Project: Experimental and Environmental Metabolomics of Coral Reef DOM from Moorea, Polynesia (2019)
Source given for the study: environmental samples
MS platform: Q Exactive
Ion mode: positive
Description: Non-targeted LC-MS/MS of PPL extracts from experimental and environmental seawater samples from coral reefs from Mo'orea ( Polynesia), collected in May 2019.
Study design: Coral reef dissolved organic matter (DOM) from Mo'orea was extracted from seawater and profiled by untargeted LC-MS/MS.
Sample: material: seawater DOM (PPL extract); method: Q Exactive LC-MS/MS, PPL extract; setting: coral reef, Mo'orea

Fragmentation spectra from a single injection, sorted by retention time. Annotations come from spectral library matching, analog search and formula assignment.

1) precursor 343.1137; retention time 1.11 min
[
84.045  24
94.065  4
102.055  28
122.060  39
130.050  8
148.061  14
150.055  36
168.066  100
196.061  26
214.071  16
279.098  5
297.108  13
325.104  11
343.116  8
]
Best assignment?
Fragment formulas: 168.066 C8H10NO3+, 122.060 C7H8NO+. Ion C14H19N2O8+, likely [M+H]+ of C14H18N2O8; structure open. Class: Carboxylic acids and derivatives. Estimated probability 0.86.

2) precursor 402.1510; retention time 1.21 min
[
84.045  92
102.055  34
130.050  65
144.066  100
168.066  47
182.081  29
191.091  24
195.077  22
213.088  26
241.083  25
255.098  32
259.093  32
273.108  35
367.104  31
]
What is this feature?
Composition C16H24N3O9+; not identified further. Class: Carboxylic acids and derivatives. Estimated probability 0.97.

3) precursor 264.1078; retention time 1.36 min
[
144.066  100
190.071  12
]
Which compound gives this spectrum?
Fragments: 190.071 C7H12NO5+, 144.066 C6H10NO3+. Ion C10H18NO7+, likely [M+H]+ of C10H17NO7; structure open. Estimated probability 0.78.
Ranked candidates for C10H17NO7 [M+H]+: CC(O)C(NC(CCCC(=O)O)C(=O)O)C(=O)O (0.10) | 2-acetamido-5-(2,3-dihydroxypropoxy)-5-oxopentanoic acid, CC(=O)NC(CCC(=O)OCC(O)CO)C(=O)O (0.08) | something else (0.82)

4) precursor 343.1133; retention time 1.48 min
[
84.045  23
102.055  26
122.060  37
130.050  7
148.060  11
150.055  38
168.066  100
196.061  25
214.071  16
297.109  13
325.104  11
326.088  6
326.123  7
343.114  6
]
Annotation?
Fragments: 168.066 C8H10NO3+, 150.055 C8H8NO2+, 122.060 C7H8NO+, 102.055 C4H8NO2+. Ion C14H19N2O8+, likely [M+H]+ of C14H18N2O8; structure open. Class: Carboxylic acids and derivatives. Estimated probability 0.86.

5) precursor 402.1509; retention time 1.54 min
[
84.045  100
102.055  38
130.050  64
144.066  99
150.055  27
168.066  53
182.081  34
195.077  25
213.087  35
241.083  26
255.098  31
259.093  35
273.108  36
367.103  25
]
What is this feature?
Composition C16H24N3O9+; not identified further. Class: Carboxylic acids and derivatives. Estimated probability 0.97.

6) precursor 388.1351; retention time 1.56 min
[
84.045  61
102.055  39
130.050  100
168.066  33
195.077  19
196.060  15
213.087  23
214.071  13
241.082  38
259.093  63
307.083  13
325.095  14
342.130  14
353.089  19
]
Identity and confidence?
Fragments: 259.093 C10H15N2O6+, 241.082 C10H13N2O5+, 168.066 C8H10NO3+, 130.050 C5H8NO3+, 102.055 C4H8NO2+, 84.045 C4H6NO+. Ion C15H22N3O9+, likely [M+H]+ of C15H21N3O9; structure open. Class: Carboxylic acids and derivatives. Estimated probability 0.77.

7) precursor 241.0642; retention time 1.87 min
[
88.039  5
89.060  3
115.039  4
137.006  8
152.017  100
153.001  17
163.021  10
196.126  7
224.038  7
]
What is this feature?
Assigned ions: 163.021 C9H7OS+, 153.001 C7H5O2S+, 152.017 C7H6NOS+. Ion C10H13N2O3S+, likely [M+H]+ of C10H12N2O3S; structure open. Estimated probability 0.97.
Ranked candidates for C10H12N2O3S [M+H]+: NC(=O)c1ccccc1SCC(N)C(=O)O (in silico) (0.18) | something else (0.82)

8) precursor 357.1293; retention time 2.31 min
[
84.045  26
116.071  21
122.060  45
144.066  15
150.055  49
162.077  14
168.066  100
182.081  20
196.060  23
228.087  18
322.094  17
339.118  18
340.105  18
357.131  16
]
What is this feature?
Ion C15H21N2O8+, likely [M+H]+ of C15H20N2O8; structure open. Class: Carboxylic acids and derivatives. Estimated probability 0.95.

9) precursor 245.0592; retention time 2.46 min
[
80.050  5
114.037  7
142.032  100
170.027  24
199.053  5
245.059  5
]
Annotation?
Fragments: 170.027 C7H8NO2S+, 142.032 C6H8NOS+. Ion C9H13N2O4S+, likely [M+H]+ of C9H12N2O4S; structure open. Class: Carboxylic acids and derivatives. Estimated probability 0.98.
Ranked candidates for C9H12N2O4S [M+H]+: O=C(O)CNC(=O)C1CSC2CCC(=O)N21 (in silico) (0.13) | Cc1sc(=O)n(CC(=O)NCC(=O)O)c1C (0.06) | something else (0.81)

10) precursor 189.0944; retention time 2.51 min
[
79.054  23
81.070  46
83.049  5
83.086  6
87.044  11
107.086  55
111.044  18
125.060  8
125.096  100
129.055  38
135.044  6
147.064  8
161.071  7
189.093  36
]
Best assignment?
Peaks explained: 125.096 C8H13O+, 107.086 C8H11+, 81.070 C6H9+. Composition C9H17O2S+; not identified further. Estimated probability 0.93.

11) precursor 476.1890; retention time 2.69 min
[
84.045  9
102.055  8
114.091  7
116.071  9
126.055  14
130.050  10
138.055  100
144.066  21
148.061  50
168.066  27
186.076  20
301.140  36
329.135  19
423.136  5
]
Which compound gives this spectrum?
Fragments: 148.061 C5H10NO4+, 138.055 C7H8NO2+. Formula C19H29N3O11, ion [M+H]+. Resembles (anNAM)-Ae (CC(=O)NC1C2OCC(O2)C(O)C1OC(C)C(=O)NC(C)C(=O)NC(CCC(=O)O)C(=O)O) but not peak for peak; possibly an isomer. Belongs to Organic acids and derivatives > Carboxylic acids and derivatives.

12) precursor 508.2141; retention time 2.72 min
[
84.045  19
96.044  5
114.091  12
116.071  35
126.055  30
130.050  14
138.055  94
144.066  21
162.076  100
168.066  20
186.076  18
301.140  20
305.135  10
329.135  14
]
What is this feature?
Assigned ions: 162.076 C6H12NO4+, 138.055 C7H8NO2+. Ion C20H34N3O12+, likely [M+H]+ of C20H33N3O12; structure open. Class: Saccharolipids. Estimated probability 0.99.
Ranked candidates for C20H33N3O12 [M+H]+: COC(=O)CCC(NC(=O)C(C)NC(=O)C(C)OC1C(O)C(CO)OC(O)C1NC(C)=O)C(=O)O (in silico) (0.19) | COC(=O)C(CCC(=O)O)NC(=O)C(C)NC(=O)C(C)OC1C(O)C(CO)OC(O)C1NC(C)=O (0.13) | something else (0.68)

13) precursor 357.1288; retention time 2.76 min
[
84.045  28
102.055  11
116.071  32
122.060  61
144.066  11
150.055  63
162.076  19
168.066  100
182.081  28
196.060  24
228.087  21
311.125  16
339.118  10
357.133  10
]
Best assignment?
Ion C15H21N2O8+, likely [M+H]+ of C15H20N2O8; structure open. Class: Carboxylic acids and derivatives. Estimated probability 0.96.

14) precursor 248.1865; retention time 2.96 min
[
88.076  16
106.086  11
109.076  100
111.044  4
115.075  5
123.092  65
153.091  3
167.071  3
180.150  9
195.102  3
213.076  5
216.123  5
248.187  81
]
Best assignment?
Peaks explained: 123.092 C7H11N2+, 109.076 C6H9N2+. Ion C13H22N5+, likely [M+H]+ of C13H21N5; structure open. Estimated probability 0.92.

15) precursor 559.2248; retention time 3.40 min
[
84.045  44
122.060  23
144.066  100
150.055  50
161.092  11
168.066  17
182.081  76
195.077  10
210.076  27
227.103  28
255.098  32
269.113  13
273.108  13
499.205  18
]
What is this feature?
Fragment formulas: 182.081 C9H12NO3+, 144.066 C6H10NO3+. Ion C23H35N4O12+, likely [M+H]+ of C23H34N4O12; structure open. Estimated probability 0.90.

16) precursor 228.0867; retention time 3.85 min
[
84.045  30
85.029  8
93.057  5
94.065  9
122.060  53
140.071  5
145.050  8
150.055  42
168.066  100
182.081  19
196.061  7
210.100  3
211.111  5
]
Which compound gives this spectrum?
Ion C10H14NO5+, likely [M+H]+ of C10H13NO5; structure open. Class: Carboxylic acids and derivatives. Estimated probability 0.78.
Ranked candidates for C10H13NO5 [M+H]+: 2-(pent-4-ynoylamino)pentanedioic acid, C#CCCC(=O)NC(CCC(=O)O)C(=O)O (0.26) | 2-(but-2-ynoylamino)-5-methoxy-5-oxopentanoic acid, CC#CC(=O)NC(CCC(=O)OC)C(=O)O (0.24) | something else (0.50)

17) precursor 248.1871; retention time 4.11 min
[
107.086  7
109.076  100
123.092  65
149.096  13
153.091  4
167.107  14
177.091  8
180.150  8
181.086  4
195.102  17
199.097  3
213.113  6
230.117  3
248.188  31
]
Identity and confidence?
Peaks explained: 180.150 C10H18N3+, 123.092 C7H11N2+, 109.076 C6H9N2+, 107.086 C8H11+. Ion C13H22N5+, likely [M+H]+ of C13H21N5; structure open. Estimated probability 0.94.

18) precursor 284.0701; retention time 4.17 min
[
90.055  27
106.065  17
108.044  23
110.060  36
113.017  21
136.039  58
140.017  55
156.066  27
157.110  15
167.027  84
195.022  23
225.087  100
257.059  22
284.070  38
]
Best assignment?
Peaks explained: 225.087 C10H13N2O4+, 167.027 C7H7N2OS+. Ion C11H14N3O4S+, likely [M+H]+ of C11H13N3O4S; structure open. Class: Carboxylic acids and derivatives. Estimated probability 0.96.

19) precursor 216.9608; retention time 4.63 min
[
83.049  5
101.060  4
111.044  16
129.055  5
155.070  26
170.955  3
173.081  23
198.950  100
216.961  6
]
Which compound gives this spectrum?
Ion C6H6BrN2O2+, likely [M+H]+ of C6H5BrN2O2; structure open. Estimated probability 0.95.
Ranked candidates for C6H5BrN2O2 [M+H]+: 2-amino-6-bromopyridine-3-carboxylic acid, Nc1nc(Br)ccc1C(=O)O (0.12) | O=C(O)C=Cc1[nH]cnc1Br (in silico) (0.05) | something else (0.83)

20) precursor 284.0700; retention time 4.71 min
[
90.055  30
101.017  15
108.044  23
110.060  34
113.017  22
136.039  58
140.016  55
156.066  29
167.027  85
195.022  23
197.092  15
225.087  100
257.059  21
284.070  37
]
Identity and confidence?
Main product ions: 225.087 C10H13N2O4+, 167.027 C7H7N2OS+, 136.039 C7H6NO2+. Ion C11H14N3O4S+, likely [M+H]+ of C11H13N3O4S; structure open. Class: Carboxylic acids and derivatives. Estimated probability 0.96.

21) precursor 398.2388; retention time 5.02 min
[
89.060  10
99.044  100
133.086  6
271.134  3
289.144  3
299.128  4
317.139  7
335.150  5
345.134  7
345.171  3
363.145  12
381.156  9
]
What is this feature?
Ion C17H36NO9+, likely [M+NH4]+ of C17H32O9; structure open. Estimated probability 0.97.
Ranked candidates for C17H32O9 [M+NH4]+: C=CC(=O)OCCOCCOCCOCCOCCOCCOCCO (0.44) | something else (0.56)

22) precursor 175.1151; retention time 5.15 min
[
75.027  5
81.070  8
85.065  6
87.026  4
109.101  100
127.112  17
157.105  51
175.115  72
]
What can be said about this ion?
Assigned ions: 157.105 C9H17S+, 127.112 C8H15O+, 109.101 C8H13+, 81.070 C6H9+. Composition C9H19OS+; not identified further. Estimated probability 0.99.
Ranked candidates for C9H18OS [M+H]+: 8-methylsulfanyloctan-2-one, CSCCCCCCC(C)=O (0.44) | 1-methylsulfanyloctan-2-one, CCCCCCC(=O)CSC (0.18) | 8-methylsulfanyloctanal, CSCCCCCCCC=O (0.12) | 3-methylsulfanyloctan-2-one, CCCCCC(SC)C(C)=O (0.04) | something else (0.22)

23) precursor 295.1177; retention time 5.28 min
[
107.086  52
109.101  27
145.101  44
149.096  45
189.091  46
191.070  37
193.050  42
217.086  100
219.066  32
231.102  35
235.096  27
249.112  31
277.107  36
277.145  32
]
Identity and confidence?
Peaks explained: 217.086 C13H13O3+, 189.091 C12H13O2+, 149.096 C10H13O+, 107.086 C8H11+. Ion C15H19O6+, likely [M+H]+ of C15H18O6; structure open. Estimated probability 0.82.

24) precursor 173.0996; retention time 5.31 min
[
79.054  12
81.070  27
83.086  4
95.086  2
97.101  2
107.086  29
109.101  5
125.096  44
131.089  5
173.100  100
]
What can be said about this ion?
Assigned ions: 125.096 C8H13O+, 107.086 C8H11+. Composition C9H17OS+; not identified further. Estimated probability 1.00.

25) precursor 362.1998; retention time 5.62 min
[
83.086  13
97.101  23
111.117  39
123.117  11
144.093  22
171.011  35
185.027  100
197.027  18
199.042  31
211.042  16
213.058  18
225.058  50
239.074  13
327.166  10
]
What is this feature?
Composition C17H32NO5S+; not identified further. This ion alone may not settle the call. Estimated probability 0.91.

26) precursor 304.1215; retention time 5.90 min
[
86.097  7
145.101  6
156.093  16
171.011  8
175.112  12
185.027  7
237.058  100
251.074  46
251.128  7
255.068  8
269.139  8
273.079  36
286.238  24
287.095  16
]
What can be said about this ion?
Ion C13H22NO5S+, likely [M+NH4]+ of C13H18O5S; structure open. Estimated probability 0.97.

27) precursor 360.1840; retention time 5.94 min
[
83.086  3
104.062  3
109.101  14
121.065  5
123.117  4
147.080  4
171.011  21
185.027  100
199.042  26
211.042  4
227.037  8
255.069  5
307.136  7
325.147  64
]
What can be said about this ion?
Main product ions: 325.147 C17H25O4S+, 199.042 C9H11O3S+, 185.027 C8H9O3S+, 171.011 C7H7O3S+. Ion C17H30NO5S+, likely [M+NH4]+ of C17H26O5S; structure open. Estimated probability 0.98.

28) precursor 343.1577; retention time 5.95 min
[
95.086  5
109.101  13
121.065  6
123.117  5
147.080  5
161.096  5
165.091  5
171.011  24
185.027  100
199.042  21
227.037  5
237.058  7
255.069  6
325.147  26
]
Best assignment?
Main product ions: 325.147 C17H25O4S+, 185.027 C8H9O3S+. Composition C17H27O5S+; not identified further. Estimated probability 0.97.

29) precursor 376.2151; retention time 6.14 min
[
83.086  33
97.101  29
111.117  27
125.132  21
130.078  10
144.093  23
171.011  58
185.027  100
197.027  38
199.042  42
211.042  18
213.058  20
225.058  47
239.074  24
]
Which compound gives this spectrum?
Fragment formulas: 199.042 C9H11O3S+, 185.027 C8H9O3S+, 171.011 C7H7O3S+. Ion C18H34NO5S+, likely [M+NH4]+ of C18H30O5S; structure open. Estimated probability 0.94.

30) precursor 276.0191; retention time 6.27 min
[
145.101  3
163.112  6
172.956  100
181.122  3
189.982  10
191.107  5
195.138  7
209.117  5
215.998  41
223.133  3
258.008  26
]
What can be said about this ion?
Ion C11H12Cl2NO3+, likely [M+H]+ of C11H11Cl2NO3; structure open. Class: Benzene and substituted derivatives. Estimated probability 1.00.
Ranked candidates for C11H11Cl2NO3 [M+H]+: 3-[(2,4-dichlorobenzoyl)amino]butanoic acid, CC(CC(=O)O)NC(=O)c1ccc(Cl)cc1Cl (0.06) | 3-[(2,6-dichlorobenzoyl)amino]butanoic acid, CC(CC(=O)O)NC(=O)c1c(Cl)cccc1Cl (0.04) | something else (0.90)

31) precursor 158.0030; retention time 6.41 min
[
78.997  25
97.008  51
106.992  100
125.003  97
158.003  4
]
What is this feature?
Unassigned.

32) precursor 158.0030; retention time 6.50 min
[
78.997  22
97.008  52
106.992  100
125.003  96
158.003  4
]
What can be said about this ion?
Unknown.

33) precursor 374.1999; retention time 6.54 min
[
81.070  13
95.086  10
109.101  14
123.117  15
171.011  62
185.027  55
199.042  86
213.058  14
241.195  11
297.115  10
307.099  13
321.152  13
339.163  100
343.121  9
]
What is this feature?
Ion C18H32NO5S+, likely [M+NH4]+ of C18H28O5S; structure open. Estimated probability 0.94.
